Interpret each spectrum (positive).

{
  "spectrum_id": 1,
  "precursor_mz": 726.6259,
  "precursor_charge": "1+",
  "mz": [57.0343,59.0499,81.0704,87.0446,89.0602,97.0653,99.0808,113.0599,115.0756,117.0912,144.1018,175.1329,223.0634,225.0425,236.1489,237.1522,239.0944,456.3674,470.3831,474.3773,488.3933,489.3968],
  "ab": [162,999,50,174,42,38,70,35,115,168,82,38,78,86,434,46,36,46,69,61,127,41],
  "assignment": ["C3H5O+","C3H7O+","C6H9+","C4H7O2+","","","C6H11O+","","C6H11O2+","C6H13O2+","C7H14NO2+","","","","","","","","","","",""]
}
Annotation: Lipid: DGTS 33:0 (C43H83NO7, [M+H]+). RT = 3517 s

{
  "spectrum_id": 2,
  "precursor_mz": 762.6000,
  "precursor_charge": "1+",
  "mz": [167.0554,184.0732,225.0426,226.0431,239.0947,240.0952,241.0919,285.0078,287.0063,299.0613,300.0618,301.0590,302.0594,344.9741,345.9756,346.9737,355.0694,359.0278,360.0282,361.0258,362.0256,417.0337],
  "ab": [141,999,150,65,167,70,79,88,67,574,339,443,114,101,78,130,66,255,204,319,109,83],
  "assignment": ["","C5H15NO4P+","","","","","","","","","","","","","","","","","","","",""]
}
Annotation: Lipid: PC 34:0 (C42H84NO8P, [M+H]+). RT = 3535 s

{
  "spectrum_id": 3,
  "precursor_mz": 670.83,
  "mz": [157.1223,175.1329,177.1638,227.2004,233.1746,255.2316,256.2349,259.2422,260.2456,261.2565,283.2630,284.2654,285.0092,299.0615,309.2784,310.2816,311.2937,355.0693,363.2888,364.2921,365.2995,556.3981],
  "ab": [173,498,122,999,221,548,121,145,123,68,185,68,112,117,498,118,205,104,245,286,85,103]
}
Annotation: No confident match or formula. RT = 3539 s

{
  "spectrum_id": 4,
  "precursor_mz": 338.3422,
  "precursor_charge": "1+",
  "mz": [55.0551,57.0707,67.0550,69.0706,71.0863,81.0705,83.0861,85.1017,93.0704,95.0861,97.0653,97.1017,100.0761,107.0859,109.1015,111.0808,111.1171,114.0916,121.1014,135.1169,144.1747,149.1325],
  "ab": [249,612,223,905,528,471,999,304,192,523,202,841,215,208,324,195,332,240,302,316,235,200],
  "assignment": ["C4H7+","C4H9+","C5H7+","C5H9+","C5H11+","C6H9+","C6H11+","C6H13+","C7H9+","C7H11+","C6H9O+","C7H13+","C5H10NO+","C8H11+","C8H13+","C7H11O+","C8H15+","C6H12NO+","C9H13+","C10H15+","","C11H17+"]
}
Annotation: C22H43NO, seen as [M+H]+: FA 22:1 amide. RT = 3549 s

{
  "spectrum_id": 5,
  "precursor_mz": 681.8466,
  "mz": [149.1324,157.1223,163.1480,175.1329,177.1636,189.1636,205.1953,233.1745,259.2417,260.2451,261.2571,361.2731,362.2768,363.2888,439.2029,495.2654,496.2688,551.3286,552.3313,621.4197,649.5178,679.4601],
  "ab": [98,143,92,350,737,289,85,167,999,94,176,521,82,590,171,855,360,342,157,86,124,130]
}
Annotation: No confident match or formula. RT = 3552 s

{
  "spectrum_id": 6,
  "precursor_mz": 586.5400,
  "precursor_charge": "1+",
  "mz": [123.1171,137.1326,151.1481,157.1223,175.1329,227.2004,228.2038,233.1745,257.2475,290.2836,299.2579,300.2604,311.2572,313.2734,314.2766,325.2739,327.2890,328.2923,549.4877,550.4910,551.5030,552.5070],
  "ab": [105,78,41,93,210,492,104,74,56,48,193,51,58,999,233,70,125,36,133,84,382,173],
  "assignment": ["C9H15+","C10H17+","C11H19+","C9H17O2+","C9H19O3+","","","","","","","","","","","","","","","","",""]
}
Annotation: Head-group and chain ions give diacylglycerol: DG 16:0_16:0, C35H68O5, [M+NH4]+. The spectrum gives chain length, not branching or attachment site. RT = 3566 s

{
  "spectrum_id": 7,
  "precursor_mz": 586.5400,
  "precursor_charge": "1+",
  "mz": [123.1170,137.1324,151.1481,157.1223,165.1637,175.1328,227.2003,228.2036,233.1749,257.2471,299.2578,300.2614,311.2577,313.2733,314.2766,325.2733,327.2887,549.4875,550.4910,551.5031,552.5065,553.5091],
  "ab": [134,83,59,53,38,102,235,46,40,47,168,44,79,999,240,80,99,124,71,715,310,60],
  "assignment": ["C9H15+","C10H17+","C11H19+","C9H17O2+","","C9H19O3+","","","","","","","","","","","","","","","",""]
}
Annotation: Fragments are those of a diacylglycerol. Mass fits DG 16:0_16:0, C35H68O5, as [M+NH4]+. RT = 3577 s

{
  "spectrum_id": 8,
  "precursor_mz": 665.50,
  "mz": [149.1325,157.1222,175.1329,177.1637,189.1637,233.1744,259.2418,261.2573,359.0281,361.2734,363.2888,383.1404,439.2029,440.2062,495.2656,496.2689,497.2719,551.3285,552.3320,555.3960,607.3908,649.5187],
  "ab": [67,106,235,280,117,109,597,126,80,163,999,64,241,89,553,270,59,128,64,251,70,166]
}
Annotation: Unassigned. RT = 3578 s

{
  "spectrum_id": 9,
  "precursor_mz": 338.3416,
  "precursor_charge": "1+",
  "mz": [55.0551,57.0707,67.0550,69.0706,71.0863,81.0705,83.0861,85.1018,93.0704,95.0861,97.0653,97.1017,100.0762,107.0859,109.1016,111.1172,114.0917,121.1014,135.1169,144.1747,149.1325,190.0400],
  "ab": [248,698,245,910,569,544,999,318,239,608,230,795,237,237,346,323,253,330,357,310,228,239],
  "assignment": ["C4H7+","C4H9+","C5H7+","C5H9+","C5H11+","C6H9+","C6H11+","C6H13+","C7H9+","C7H11+","C6H9O+","C7H13+","C5H10NO+","C8H11+","C8H13+","C8H15+","C6H12NO+","C9H13+","C10H15+","","C11H17+",""]
}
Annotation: C22H43NO, seen as [M+H]+: FA 22:1 amide. Double-bond position and branching are not determined. RT = 3585 s

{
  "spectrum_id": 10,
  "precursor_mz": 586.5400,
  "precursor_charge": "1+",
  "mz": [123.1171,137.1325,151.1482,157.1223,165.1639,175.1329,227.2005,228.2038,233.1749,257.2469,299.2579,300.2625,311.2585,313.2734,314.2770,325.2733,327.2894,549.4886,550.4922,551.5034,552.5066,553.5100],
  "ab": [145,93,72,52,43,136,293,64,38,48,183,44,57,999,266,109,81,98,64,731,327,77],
  "assignment": ["C9H15+","C10H17+","C11H19+","C9H17O2+","C12H21+","C9H19O3+","","","","","","","C19H35O3+","","","","C20H39O3+","","","","",""]
}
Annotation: Level 3: DG 16:0_16:0 | C35H68O5 | [M+NH4]+. Branching and the place of the chain on the backbone are not determined. RT = 3588 s

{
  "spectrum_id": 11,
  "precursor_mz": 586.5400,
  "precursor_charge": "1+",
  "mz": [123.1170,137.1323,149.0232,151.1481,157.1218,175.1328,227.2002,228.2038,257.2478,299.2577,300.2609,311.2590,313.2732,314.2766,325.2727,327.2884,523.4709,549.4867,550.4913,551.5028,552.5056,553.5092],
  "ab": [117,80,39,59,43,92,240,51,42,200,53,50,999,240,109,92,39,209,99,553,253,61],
  "assignment": ["C9H15+","C10H17+","","C11H19+","","C9H19O3+","","","C16H33O2+","","","C19H35O3+","","","","","","","","","",""]
}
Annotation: Fragments are those of a diacylglycerol. Mass fits DG 16:0_16:0, C35H68O5, as [M+NH4]+. RT = 3599 s

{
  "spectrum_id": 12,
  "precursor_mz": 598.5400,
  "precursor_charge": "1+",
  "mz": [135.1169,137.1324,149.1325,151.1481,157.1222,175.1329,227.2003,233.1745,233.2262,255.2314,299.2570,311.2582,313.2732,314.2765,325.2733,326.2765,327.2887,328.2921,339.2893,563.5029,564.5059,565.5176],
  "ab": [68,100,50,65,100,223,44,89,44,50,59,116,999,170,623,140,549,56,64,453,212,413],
  "assignment": ["C10H15+","C10H17+","C11H17+","C11H19+","C9H17O2+","C9H19O3+","","","","","","C19H35O3+","","","","","","","","","",""]
}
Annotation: DG 33:1, C36H68O5, [M+NH4]+; diacylglycerol by its class-specific fragments. Only the total of carbons and double bonds is known. RT = 3621 s

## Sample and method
Organism: Theonella swinhoei
Instrument: Q Exactive
Preparation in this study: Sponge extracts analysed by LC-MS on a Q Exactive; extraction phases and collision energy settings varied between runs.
Dataset: Theonella swinhoei (white chemotype)
MassIVE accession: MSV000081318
